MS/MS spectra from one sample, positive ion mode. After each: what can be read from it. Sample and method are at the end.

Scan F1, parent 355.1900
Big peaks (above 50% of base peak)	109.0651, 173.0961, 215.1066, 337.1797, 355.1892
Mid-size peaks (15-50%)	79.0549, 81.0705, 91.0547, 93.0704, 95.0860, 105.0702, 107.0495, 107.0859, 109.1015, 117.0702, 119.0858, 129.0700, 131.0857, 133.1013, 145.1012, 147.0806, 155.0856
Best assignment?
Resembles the [M+H]+ spectrum of Gestodene (C#CC1(O)C=CC2C3CCC4=CC(=O)CCC4C3CCC21CC, m/z 311.2006); the precursor differs by +CO2. So [M+H]+ of C22H26O4. Treat the relationship as a lead only. Observed at 9.9 min.

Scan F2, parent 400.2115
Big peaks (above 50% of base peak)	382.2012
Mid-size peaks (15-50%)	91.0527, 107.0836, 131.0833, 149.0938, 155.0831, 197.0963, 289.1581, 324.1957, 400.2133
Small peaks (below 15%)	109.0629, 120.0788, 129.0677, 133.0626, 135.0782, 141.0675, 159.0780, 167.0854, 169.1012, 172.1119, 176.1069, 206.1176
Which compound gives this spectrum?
The ion is C23H30NO5+. Observed at 9.6 min.

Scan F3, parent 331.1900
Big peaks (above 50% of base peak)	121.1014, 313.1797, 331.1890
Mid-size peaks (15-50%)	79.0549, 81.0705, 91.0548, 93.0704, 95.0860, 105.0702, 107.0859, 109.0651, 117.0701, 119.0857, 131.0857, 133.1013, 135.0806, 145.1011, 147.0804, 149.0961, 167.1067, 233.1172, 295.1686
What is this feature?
The ion is C20H27O4+. Observed at 9.6 min.

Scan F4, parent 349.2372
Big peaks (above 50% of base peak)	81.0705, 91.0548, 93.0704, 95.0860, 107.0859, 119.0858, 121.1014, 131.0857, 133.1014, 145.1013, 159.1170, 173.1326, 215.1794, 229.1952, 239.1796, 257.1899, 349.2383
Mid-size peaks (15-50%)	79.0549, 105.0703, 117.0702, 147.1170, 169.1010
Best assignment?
The ion is C21H33O4+. Observed at 9.7 min.

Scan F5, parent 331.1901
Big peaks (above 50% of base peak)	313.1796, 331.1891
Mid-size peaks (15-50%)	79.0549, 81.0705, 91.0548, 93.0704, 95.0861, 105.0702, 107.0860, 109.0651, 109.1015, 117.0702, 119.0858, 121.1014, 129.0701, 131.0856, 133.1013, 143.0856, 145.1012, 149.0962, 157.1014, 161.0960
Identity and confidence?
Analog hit: 4-Androsten-11beta-ol-3,17-dione | CC12CC(O)C3C(CCC4=CC(=O)CCC43C)C1CCC2=O | [M+H]+ | delta +27.9949 | +CO. Likely C20H26O4, observed as [M+H]+. The scaffold is a hypothesis. Observed at 9.7 min.

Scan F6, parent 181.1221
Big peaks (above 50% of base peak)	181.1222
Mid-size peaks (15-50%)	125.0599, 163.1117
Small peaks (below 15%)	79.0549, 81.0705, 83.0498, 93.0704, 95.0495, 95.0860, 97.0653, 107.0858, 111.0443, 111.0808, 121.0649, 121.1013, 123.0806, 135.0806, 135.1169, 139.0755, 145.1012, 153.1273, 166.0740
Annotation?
The ion is C11H17O2+. Observed at 9.9 min.

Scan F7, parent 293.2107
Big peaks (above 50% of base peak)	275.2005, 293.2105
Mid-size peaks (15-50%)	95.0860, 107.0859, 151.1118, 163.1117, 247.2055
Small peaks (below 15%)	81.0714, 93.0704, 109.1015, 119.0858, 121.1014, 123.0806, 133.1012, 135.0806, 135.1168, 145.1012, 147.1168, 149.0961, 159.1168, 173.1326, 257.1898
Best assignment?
The ion is C18H29O3+. Observed at 9.9 min.

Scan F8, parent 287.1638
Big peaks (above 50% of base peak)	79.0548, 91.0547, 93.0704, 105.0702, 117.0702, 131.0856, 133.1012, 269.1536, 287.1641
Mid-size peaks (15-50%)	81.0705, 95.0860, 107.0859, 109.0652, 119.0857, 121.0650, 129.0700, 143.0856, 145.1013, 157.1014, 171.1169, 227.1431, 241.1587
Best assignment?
Level 3: related to the [M+H]+ ion of 9-hydroxy-1,4a-dimethyl-7-propan-2-yl-2,3,4,9,10,10a-hexahydrophenanthrene-1-carboxylic acid, CC(C)c1ccc2c(c1)C(O)CC1C(C)(C(=O)O)CCCC21C, with -C2H6 (-30.0470 Da). Likely C18H22O3, observed as [M+H]+. The formula is firmer than the structure. Observed at 9.8 min.

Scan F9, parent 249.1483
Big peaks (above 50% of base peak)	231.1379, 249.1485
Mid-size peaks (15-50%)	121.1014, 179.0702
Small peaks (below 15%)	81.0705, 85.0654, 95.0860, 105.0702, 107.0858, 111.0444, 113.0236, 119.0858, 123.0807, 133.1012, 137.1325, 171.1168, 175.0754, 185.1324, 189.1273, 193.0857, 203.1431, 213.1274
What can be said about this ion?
C15H21O3+; most likely C15H20O3 as [M+H]+. No structure assigned. Observed at 9.7 min.

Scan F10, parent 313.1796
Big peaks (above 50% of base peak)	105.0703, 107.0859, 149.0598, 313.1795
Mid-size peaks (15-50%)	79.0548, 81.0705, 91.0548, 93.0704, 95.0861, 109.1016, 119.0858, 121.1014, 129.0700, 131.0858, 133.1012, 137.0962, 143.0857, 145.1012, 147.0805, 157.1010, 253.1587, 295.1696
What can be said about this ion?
The ion is C20H25O3+. Observed at 9.7 min.

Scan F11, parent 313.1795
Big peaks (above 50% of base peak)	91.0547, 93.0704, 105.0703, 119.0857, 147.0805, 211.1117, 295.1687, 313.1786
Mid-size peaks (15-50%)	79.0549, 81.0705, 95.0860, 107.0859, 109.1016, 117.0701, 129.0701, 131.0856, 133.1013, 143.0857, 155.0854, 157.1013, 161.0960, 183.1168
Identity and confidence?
Level 3: related to the [M+H]+ ion of norethindrone, C#CC1(O)CCC2C3CC=C4CC(=O)CCC4C3CCC21C, with +O -H2 (+13.9793 Da). Likely C20H24O3, observed as [M+H]+. The scaffold is a hypothesis. Observed at 9.8 min.

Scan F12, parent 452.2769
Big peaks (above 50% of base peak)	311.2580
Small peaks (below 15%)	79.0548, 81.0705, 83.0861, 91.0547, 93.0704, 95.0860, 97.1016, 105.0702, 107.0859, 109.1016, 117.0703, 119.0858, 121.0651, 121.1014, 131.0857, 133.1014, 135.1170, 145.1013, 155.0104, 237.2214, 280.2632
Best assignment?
Level 3: LPE 16:1 | C21H42NO7P | [M+H]+. Observed at 9.9 min.

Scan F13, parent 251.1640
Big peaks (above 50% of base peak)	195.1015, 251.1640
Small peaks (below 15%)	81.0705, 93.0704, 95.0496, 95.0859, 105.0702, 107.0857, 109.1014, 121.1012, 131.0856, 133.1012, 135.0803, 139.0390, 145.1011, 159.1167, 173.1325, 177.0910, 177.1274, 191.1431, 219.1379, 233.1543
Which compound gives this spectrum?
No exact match. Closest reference: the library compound, CCCCCCCOC(=O)c1ccccc1C ([M+H]+ 235.1693), shifted by +15.9949 (+O). So [M+H]+ of C15H22O3. The link is tentative. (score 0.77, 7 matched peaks). Observed at 9.6 min.

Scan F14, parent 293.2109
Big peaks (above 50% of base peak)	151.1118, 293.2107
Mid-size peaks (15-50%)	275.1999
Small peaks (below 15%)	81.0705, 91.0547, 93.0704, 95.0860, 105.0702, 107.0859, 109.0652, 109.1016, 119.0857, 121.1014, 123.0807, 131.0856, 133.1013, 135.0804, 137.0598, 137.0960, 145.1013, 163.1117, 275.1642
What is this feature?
The ion is C18H29O3+. Observed at 9.8 min.

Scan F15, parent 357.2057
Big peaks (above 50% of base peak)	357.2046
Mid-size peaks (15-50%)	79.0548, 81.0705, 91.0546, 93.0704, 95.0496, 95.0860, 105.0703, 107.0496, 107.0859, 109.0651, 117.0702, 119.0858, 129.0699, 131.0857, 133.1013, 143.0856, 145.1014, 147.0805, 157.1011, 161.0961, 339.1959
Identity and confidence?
The ion is C22H29O4+. Observed at 9.5 min.

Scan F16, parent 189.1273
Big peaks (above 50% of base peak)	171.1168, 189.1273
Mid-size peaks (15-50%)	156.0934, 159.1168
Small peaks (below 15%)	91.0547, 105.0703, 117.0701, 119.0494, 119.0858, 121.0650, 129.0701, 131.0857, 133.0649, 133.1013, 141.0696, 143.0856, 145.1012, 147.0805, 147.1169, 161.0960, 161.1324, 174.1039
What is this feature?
The ion is C13H17O+. Observed at 9.8 min.

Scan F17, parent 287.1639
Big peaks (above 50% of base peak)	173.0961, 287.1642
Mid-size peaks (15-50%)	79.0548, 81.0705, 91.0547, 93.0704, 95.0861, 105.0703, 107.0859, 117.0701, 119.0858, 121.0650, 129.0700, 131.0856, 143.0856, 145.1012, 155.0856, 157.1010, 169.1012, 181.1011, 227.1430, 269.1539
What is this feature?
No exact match. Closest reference: Canrenoic acid, CC12CCC(=O)C=C1C=CC1C2CCC2(C)C1CCC2(O)CCC(=O)O ([M+H-H2O]+ 341.2111), shifted by -54.0470 (-C4H6). Ion formula C18H23O3+. The scaffold is a hypothesis. Observed at 9.6 min.

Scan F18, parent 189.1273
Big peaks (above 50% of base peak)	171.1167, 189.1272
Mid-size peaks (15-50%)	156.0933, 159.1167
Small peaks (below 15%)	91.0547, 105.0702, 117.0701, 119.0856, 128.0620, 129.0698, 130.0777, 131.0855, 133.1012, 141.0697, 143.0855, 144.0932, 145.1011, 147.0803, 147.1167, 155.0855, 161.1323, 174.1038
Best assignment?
The ion is C13H17O+. Observed at 9.7 min.

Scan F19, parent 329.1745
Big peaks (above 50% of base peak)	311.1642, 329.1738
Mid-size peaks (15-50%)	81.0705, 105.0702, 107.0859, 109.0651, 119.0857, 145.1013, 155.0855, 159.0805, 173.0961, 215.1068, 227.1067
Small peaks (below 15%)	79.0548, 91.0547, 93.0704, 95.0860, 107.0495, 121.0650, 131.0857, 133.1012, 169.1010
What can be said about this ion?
C20H25O4+; most likely C20H24O4 as [M+H]+. No structure assigned. Observed at 9.6 min.
Candidates for C20H24O4 [M+H]+, with the chance of each: Crocetin, CC(C=CC=C(C)C(=O)O)=CC=CC=C(C)C=CC=C(C)C(=O)O (0.24); something else (0.76)

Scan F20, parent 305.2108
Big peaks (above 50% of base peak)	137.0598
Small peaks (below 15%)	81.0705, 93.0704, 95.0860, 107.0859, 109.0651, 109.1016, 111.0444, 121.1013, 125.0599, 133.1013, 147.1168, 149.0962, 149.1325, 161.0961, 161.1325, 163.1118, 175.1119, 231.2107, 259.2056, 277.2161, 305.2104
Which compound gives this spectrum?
The ion is C19H29O3+. Observed at 9.7 min.

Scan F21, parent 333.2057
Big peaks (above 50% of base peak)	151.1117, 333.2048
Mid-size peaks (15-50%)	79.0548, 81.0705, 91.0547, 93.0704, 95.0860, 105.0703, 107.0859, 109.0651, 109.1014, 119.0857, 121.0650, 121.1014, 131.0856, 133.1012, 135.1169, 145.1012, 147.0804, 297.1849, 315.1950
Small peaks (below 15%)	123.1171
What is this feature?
The ion is C20H29O4+. Observed at 9.6 min.

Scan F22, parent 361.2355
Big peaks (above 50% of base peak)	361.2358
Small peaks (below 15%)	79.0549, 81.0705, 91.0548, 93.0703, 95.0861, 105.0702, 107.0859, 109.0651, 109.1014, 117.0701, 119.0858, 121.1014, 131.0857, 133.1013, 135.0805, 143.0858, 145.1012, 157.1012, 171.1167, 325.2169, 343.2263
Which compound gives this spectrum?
The ion is C22H33O4+. Observed at 9.5 min.

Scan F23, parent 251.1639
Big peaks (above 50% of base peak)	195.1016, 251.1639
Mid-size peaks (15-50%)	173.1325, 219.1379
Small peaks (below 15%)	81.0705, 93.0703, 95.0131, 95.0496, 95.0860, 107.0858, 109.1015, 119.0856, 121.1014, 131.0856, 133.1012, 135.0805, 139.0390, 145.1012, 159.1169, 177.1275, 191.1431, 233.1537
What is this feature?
C15H23O3+; most likely C15H22O3 as [M+H]+. No structure assigned. Observed at 9.8 min.

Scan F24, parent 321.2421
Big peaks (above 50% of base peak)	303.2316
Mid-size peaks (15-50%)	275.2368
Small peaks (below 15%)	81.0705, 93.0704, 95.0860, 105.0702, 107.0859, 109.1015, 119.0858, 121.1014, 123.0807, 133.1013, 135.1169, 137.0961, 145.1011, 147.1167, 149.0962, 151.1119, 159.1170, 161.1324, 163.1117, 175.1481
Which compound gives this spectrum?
C20H33O3+; most likely C20H32O3 as [M+H]+. No structure assigned. Observed at 9.6 min.
Candidates for C20H32O3 [M+H]+, with the chance of each: 12,15-Epoxy-13,14-dimethyloctadeca-12,14,16-trienoic acid, CC=Cc1oc(CCCCCCCCCCC(=O)O)c(C)c1C (0.42); 6-Oxocativic acid, CC1=CC(=O)C2C(C)(C)CCCC2(C)C1CCC(C)CC(=O)O (0.06); something else (0.52)

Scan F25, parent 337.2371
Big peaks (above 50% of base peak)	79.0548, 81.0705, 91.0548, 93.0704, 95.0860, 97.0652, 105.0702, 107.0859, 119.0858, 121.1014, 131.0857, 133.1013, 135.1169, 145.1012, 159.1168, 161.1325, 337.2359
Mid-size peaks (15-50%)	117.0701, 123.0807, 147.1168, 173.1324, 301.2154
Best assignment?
The ion is C20H33O4+. Observed at 9.7 min.

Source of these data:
Source given for the study: environmental samples
Instrument: Q Exactive
This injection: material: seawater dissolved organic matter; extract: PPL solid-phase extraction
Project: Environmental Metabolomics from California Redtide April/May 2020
